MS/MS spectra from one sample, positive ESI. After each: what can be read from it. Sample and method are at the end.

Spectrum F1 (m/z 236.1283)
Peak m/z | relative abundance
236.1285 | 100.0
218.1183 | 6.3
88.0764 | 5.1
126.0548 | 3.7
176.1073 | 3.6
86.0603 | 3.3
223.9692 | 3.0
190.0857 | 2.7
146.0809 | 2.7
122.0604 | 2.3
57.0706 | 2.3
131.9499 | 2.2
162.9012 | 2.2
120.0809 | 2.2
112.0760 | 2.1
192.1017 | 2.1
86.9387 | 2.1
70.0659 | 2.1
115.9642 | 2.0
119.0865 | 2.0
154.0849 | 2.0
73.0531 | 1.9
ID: The ion is C13H18NO3+. Elutes at 51 s.
Assigned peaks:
57.0706 C4H9+
70.0659 C4H8N+
86.0603 C4H8NO+
88.0764 C4H10NO+
112.0760 C6H10NO+
119.0865 C9H11+
120.0809 C8H10N+
122.0604 C7H8NO+
126.0548 C6H8NO2+
146.0809 C6H12NO3+
176.1073 C11H14NO+
192.1017 C11H14NO2+
218.1183 C13H16NO2+
236.1285 precursor

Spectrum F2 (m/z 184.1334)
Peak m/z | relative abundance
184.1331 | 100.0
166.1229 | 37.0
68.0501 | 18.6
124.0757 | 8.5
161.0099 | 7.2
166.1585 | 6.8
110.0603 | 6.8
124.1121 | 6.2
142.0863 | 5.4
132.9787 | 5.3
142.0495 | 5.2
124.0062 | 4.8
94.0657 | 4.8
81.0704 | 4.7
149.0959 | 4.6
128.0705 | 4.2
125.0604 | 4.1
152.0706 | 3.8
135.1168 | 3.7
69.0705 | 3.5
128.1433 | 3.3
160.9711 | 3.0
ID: The ion is C10H18NO2+. Elutes at 53 s.
Assigned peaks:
68.0501 C4H6N+
69.0705 C5H9+
81.0704 C6H9+
94.0657 C6H8N+
110.0603 C6H8NO+
124.0757 C7H10NO+
124.1121 C8H14N+
125.0604 C7H9O2+
128.0705 C6H10NO2+
128.1433 C8H18N+
142.0863 C7H12NO2+
149.0959 C10H13O+
166.1229 C10H16NO+
184.1331 precursor

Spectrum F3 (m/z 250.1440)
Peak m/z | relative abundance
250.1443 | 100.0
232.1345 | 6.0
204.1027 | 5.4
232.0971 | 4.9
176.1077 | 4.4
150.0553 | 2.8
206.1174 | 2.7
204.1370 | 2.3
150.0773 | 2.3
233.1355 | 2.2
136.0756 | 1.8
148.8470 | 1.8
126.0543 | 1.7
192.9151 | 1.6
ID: The ion is C14H20NO3+. Elutes at 59 s.
Assigned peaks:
126.0543 C6H8NO2+
136.0756 C8H10NO+
150.0553 C8H8NO2+
176.1077 C11H14NO+
204.1027 C12H14NO2+
206.1174 C12H16NO2+
232.1345 C14H18NO2+
250.1443 precursor

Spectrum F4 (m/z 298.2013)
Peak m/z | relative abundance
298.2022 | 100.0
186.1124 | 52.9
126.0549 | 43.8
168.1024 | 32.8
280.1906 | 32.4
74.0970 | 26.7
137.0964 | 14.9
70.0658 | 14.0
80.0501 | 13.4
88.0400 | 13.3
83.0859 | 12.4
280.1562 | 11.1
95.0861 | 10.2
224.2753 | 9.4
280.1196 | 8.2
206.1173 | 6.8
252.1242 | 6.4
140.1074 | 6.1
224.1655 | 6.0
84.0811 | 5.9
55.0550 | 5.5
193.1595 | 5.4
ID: The ion is C16H28NO4+. Elutes at 86 s.
Assigned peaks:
55.0550 C4H7+
70.0658 C4H8N+
74.0970 C4H12N+
80.0501 C5H6N+
83.0859 C6H11+
84.0811 C5H10N+
88.0400 C3H6NO2+
95.0861 C7H11+
126.0549 C6H8NO2+
137.0964 C9H13O+
140.1074 C8H14NO+
168.1024 C9H14NO2+
186.1124 C9H16NO3+
193.1595 C13H21O+
224.1655 C13H22NO2+
280.1906 C16H26NO3+
298.2022 precursor

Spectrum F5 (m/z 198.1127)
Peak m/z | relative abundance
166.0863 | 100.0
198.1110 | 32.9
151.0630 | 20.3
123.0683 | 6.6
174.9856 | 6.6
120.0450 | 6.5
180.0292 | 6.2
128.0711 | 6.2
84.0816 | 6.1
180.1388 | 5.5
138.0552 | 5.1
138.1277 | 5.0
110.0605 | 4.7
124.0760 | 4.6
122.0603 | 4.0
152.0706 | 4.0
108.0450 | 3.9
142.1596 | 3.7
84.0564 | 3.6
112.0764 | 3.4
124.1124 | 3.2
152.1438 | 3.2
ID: Likely formula C10H15NO3 ([M+H]+, ion C10H16NO3+). Elutes at 79 s.
Assigned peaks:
84.0816 C5H10N+
110.0605 C6H8NO+
120.0450 C7H6NO+
122.0603 C7H8NO+
124.0760 C7H10NO+
128.0711 C6H10NO2+
138.0552 C7H8NO2+
151.0630 C8H9NO2+•
166.0863 C9H12NO2+
198.1110 precursor

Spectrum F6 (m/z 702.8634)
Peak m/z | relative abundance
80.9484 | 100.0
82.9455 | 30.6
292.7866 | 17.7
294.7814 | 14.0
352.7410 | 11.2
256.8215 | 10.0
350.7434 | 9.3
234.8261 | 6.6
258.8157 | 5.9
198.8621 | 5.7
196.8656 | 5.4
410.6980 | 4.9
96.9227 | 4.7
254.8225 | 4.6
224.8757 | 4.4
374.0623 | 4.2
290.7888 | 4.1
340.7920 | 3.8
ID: No confident match or formula. Elutes at 36 s.

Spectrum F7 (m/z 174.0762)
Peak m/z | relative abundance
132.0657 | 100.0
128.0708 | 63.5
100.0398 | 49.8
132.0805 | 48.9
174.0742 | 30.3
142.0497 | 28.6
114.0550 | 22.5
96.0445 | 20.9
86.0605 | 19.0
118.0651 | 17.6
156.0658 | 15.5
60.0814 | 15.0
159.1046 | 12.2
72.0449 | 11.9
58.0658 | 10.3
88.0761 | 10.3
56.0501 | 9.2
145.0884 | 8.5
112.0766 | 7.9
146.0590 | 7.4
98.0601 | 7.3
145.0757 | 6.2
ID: The ion is C7H12NO4+. Elutes at 75 s.
Assigned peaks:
56.0501 C3H6N+
58.0658 C3H8N+
60.0814 C3H10N+
72.0449 C3H6NO+
86.0605 C4H8NO+
88.0761 C4H10NO+
96.0445 C5H6NO+
98.0601 C5H8NO+
100.0398 C4H6NO2+
112.0766 C6H10NO+
114.0550 C5H8NO2+
128.0708 C6H10NO2+
132.0657 C5H10NO3+
142.0497 C6H8NO3+
156.0658 C7H10NO3+

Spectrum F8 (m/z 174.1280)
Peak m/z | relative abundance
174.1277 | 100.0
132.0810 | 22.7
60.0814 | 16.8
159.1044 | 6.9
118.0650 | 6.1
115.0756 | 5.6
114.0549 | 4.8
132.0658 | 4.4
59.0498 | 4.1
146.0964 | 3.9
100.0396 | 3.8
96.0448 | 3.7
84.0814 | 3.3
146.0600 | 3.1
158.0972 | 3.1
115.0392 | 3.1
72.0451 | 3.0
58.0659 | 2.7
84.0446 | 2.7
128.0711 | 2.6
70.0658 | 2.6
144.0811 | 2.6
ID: The ion is C12H16N+. Elutes at 65 s.
Assigned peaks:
58.0659 C3H8N+
60.0814 C3H10N+
70.0658 C4H8N+
84.0814 C5H10N+
118.0650 C8H8N+
132.0810 C9H10N+
144.0811 C10H10N+
146.0964 C10H12N+
158.0972 C11H12N+
159.1044 C11H13N+•
174.1277 precursor

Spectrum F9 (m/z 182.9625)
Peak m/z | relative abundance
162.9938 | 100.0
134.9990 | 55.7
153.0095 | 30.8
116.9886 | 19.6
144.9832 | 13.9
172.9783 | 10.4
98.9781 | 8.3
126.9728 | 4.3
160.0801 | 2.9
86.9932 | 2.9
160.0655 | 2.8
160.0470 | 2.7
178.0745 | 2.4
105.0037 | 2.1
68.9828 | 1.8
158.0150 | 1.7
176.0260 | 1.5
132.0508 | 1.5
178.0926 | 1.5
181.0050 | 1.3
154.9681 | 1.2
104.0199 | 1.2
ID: Unassigned. Elutes at 33 s.

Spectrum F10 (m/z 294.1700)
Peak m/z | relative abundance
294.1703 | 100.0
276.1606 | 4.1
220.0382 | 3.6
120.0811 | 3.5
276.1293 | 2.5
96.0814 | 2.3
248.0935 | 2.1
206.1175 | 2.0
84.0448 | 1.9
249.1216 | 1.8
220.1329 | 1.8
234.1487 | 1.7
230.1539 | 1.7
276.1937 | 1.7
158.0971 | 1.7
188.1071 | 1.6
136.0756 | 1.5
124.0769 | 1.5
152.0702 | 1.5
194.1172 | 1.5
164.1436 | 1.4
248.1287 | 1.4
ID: The ion is C16H24NO4+. Elutes at 89 s.
Assigned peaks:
84.0448 C4H6NO+
96.0814 C6H10N+
120.0811 C8H10N+
124.0769 C7H10NO+
136.0756 C8H10NO+
152.0702 C8H10NO2+
158.0971 C11H12N+
164.1436 C11H18N+
188.1071 C12H14NO+
194.1172 C11H16NO2+
206.1175 C12H16NO2+
220.1329 C13H18NO2+
230.1539 C15H20NO+
234.1487 C14H20NO2+
248.1287 C14H18NO3+
276.1606 C16H22NO3+
294.1703 precursor

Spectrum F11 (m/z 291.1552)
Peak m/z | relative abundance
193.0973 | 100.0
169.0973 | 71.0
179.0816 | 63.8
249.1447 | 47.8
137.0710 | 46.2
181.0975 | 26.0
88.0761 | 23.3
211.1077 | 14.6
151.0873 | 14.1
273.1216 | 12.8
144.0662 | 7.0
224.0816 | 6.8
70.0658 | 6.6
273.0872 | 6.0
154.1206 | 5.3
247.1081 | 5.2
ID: Likely formula C12H22N2O6 ([M+H]+, ion C12H23N2O6+). Elutes at 60 s.
Assigned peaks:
70.0658 C4H8N+
88.0761 C4H10NO+
137.0710 C7H9N2O+
144.0662 C6H10NO3+
151.0873 C8H11N2O+
169.0973 C8H13N2O2+
179.0816 C9H11N2O2+
181.0975 C9H13N2O2+
193.0973 C10H13N2O2+
211.1077 C10H15N2O3+
249.1447 C10H21N2O5+
273.1216 C12H19NO6+•

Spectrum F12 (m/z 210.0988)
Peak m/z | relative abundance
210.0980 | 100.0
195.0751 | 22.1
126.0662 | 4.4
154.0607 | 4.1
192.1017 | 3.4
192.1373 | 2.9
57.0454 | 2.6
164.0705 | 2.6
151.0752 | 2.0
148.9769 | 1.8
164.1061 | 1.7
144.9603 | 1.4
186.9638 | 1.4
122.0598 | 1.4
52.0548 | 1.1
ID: Likely formula C8H11N5O2 ([M+H]+, ion C8H12N5O2+). Class: Imidazopyrimidines. Elutes at 63 s.
Possible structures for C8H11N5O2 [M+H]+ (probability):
8-hydroxy-6-imino-1,3,9-trimethylpurin-2-one, Cn1c(=N)c2nc(O)n(C)c2n(C)c1=O, p=0.08
2-amino-6-methoxy-7,9-dimethylpurin-8-one, COc1nc(N)nc2c1n(C)c(=O)n2C, p=0.06
8-Aminocaffeine, Cn1c(=O)c2c(nc(N)n2C)n(C)c1=O, p=0.04
Cn1c(=O)c2c(nc(O)n2C)n(C)c1=N (in silico), p=0.03
something else, p=0.79
Assigned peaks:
57.0454 C2H5N2+
126.0662 C5H8N3O+
154.0607 C6H8N3O2+
164.0705 C7H8N4O+•
195.0751 C7H9N5O2+•
210.0980 precursor

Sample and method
Source given for the study: environmental samples
Acquired on: Q Exactive HF
Study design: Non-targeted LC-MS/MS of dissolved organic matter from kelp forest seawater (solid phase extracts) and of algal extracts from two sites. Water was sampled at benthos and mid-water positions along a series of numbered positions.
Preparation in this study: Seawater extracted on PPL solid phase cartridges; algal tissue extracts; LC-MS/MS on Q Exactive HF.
Material: seawater dissolved organic matter
Extract: PPL solid phase extraction
Water position: Benthos
Setting: kelp forest site 1
Title: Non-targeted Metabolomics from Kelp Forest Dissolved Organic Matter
